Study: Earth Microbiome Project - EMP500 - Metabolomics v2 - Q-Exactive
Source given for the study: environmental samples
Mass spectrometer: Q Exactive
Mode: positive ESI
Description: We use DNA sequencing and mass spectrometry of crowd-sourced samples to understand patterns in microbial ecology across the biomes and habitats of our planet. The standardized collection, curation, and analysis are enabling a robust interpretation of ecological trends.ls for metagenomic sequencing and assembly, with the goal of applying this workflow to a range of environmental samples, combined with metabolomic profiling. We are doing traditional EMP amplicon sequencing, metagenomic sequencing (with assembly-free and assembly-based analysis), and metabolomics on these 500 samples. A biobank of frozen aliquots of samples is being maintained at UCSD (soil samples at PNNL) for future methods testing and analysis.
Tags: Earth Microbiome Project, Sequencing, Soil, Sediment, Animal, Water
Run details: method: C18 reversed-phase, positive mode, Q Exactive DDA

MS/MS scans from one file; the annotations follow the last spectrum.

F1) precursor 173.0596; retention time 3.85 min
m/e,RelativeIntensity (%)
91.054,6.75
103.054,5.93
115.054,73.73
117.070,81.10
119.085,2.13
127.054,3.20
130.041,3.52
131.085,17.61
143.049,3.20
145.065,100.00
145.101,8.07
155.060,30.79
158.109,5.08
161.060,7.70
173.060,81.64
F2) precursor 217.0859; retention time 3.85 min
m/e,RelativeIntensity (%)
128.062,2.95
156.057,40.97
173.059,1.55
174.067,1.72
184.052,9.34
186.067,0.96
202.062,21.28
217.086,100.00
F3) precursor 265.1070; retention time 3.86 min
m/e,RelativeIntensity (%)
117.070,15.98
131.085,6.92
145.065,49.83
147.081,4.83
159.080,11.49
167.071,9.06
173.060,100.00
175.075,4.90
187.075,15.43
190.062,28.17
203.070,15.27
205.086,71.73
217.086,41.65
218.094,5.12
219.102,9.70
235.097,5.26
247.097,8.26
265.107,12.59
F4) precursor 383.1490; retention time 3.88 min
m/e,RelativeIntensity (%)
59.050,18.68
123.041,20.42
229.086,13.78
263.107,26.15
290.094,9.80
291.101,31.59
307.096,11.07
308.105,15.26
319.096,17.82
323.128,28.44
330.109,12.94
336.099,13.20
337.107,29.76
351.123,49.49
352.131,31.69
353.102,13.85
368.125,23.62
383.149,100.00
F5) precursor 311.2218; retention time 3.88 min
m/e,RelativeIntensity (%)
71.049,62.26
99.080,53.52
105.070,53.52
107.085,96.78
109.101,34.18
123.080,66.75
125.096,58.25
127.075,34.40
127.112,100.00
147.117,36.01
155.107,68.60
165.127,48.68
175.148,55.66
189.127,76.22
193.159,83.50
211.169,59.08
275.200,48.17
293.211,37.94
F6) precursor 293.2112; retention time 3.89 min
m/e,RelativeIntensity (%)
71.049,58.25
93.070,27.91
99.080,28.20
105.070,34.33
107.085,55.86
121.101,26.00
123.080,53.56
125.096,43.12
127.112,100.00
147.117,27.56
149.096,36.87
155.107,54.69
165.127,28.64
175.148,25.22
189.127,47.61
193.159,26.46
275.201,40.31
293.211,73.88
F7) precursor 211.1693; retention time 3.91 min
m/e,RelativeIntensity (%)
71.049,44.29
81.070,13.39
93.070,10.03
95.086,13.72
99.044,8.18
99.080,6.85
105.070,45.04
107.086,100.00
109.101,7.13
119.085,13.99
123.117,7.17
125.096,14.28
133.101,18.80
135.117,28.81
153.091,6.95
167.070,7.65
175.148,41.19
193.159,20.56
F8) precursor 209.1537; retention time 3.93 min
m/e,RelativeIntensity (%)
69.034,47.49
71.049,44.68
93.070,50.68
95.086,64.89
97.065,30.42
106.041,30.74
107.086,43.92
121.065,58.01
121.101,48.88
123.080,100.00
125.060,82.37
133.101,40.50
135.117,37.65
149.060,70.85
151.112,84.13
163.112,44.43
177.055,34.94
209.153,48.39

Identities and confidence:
F1 (173.0596): The ion is C11H9O2+. Estimated probability 1.00.
Fragment ions: m/z 145.065 C10H9O+ loss of CO; m/z 117.070 C9H9+ loss of C2O2; m/z 115.054 C9H7+ loss of C2H2O2; m/z 103.054 C8H7+ loss of C3H2O2; m/z 91.054 C7H7+ loss of C4H2O2
F2 (217.0859): The ion is C13H13O3+. Estimated probability 1.00.
Fragment ions: m/z 217.086 C13H13O3+ precursor; m/z 202.062 C12H10O3+•; m/z 184.052 C12H8O2+•; m/z 156.057 C11H8O+•
F3 (265.1070): The ion is C14H17O5+.
Fragment ions: m/z 265.107 C14H17O5+ precursor; m/z 247.097 C14H15O4+ loss of H2O; m/z 235.097 C13H15O4+ loss of CH2O; m/z 219.102 C13H15O3+ loss of CH2O2; m/z 217.086 C13H13O3+ loss of CH4O2; m/z 205.086 C12H13O3+ loss of C2H4O2; m/z 203.070 C12H11O3+ loss of C2H6O2; m/z 190.062 C11H10O3+•; m/z 187.075 C12H11O2+ loss of C2H6O3; m/z 175.075 C11H11O2+ loss of C3H6O3; m/z 173.060 C11H9O2+ loss of C3H8O3; m/z 167.071 C9H11O3+ loss of C5H6O2; m/z 159.080 C11H11O+ loss of C3H6O4; m/z 147.081 C10H11O+ loss of C4H6O4; m/z 145.065 C10H9O+ loss of C4H8O4; m/z 131.085 C10H11+ loss of C4H6O5; m/z 117.070 C9H9+ loss of C5H8O5
F4 (383.1490): Ion formula probably C22H23O6+.
Fragment ions: m/z 383.149 C22H23O6+ precursor; m/z 368.125 C21H20O6+•; m/z 353.102 C20H17O6+ loss of C2H6; m/z 352.131 C21H20O5+•; m/z 351.123 C21H19O5+ loss of CH4O; m/z 337.107 C20H17O5+ loss of C2H6O; m/z 336.099 C20H16O5+•; m/z 330.109 C18H18O6+•; m/z 323.128 C20H19O4+ loss of C2H4O2; m/z 319.096 C20H15O4+ loss of C2H8O2; m/z 308.105 C19H16O4+•; m/z 307.096 C19H15O4+ loss of C3H8O2; m/z 291.101 C19H15O3+ loss of C3H8O3; m/z 290.094 C19H14O3+•; m/z 263.107 C18H15O2+ loss of C4H8O4; m/z 229.086 C14H13O3+ loss of C8H10O3; m/z 59.050 C3H7O+
F5 (311.2218): The ion is C18H31O4+.
Fragment ions: m/z 293.211 C18H29O3+ loss of H2O; m/z 275.200 C18H27O2+ loss of 2 H2O; m/z 211.169 C13H23O2+ loss of C5H8O2; m/z 193.159 C13H21O+ loss of C5H10O3; m/z 175.148 C13H19+ loss of C5H12O4; m/z 165.127 C11H17O+ loss of C7H14O3; m/z 155.107 C9H15O2+ loss of C9H16O2; m/z 147.117 C11H15+ loss of C7H16O4; m/z 127.112 C8H15O+ loss of C10H16O3; m/z 127.075 C7H11O2+ loss of C11H20O2; m/z 125.096 C8H13O+ loss of C10H18O3; m/z 123.080 C8H11O+ loss of C10H20O3; m/z 109.101 C8H13+; m/z 107.085 C8H11+; m/z 105.070 C8H9+; m/z 99.080 C6H11O+; m/z 71.049 C4H7O+
F6 (293.2112): The ion is C18H29O3+. Estimated probability 1.00.
Fragment ions: m/z 293.211 C18H29O3+ precursor; m/z 275.201 C18H27O2+ loss of H2O; m/z 193.159 C13H21O+ loss of C5H8O2; m/z 189.127 C13H17O+ loss of C5H12O2; m/z 175.148 C13H19+ loss of C5H10O3; m/z 165.127 C11H17O+ loss of C7H12O2; m/z 155.107 C9H15O2+ loss of C9H14O; m/z 149.096 C10H13O+ loss of C8H16O2; m/z 147.117 C11H15+ loss of C7H14O3; m/z 127.112 C8H15O+ loss of C10H14O2; m/z 125.096 C8H13O+ loss of C10H16O2; m/z 123.080 C8H11O+ loss of C10H18O2; m/z 121.101 C9H13+ loss of C9H16O3; m/z 107.085 C8H11+ loss of C10H18O3; m/z 105.070 C8H9+ loss of C10H20O3; m/z 99.080 C6H11O+ loss of C12H18O2; m/z 93.070 C7H9+; m/z 71.049 C4H7O+
F7 (211.1693): The ion is C13H23O2+. Possibly formed in the source.
Fragment ions: m/z 193.159 C13H21O+ loss of H2O; m/z 175.148 C13H19+ loss of 2 H2O; m/z 153.091 C9H13O2+ loss of C4H10; m/z 135.117 C10H15+ loss of C3H8O2; m/z 133.101 C10H13+ loss of C3H10O2; m/z 125.096 C8H13O+ loss of C5H10O; m/z 123.117 C9H15+ loss of C4H8O2; m/z 109.101 C8H13+ loss of C5H10O2; m/z 107.086 C8H11+ loss of C5H12O2; m/z 105.070 C8H9+ loss of C5H14O2; m/z 99.080 C6H11O+ loss of C7H12O; m/z 99.044 C5H7O2+ loss of C8H16; m/z 95.086 C7H11+ loss of C6H12O2; m/z 93.070 C7H9+ loss of C6H14O2; m/z 81.070 C6H9+ loss of C7H14O2; m/z 71.049 C4H7O+ loss of C9H16O
F8 (209.1537): The ion is C13H21O2+.
Fragment ions: m/z 209.153 C13H21O2+ precursor; m/z 163.112 C11H15O+ loss of C2H6O; m/z 151.112 C10H15O+ loss of C3H6O; m/z 135.117 C10H15+ loss of C3H6O2; m/z 133.101 C10H13+ loss of C3H8O2; m/z 125.060 C7H9O2+ loss of C6H12; m/z 123.080 C8H11O+ loss of C5H10O; m/z 121.101 C9H13+ loss of C4H8O2; m/z 121.065 C8H9O+ loss of C5H12O; m/z 107.086 C8H11+ loss of C5H10O2; m/z 106.041 C7H6O+•; m/z 97.065 C6H9O+ loss of C7H12O; m/z 95.086 C7H11+ loss of C6H10O2; m/z 93.070 C7H9+ loss of C6H12O2; m/z 71.049 C4H7O+ loss of C9H14O; m/z 69.034 C4H5O+ loss of C9H16O
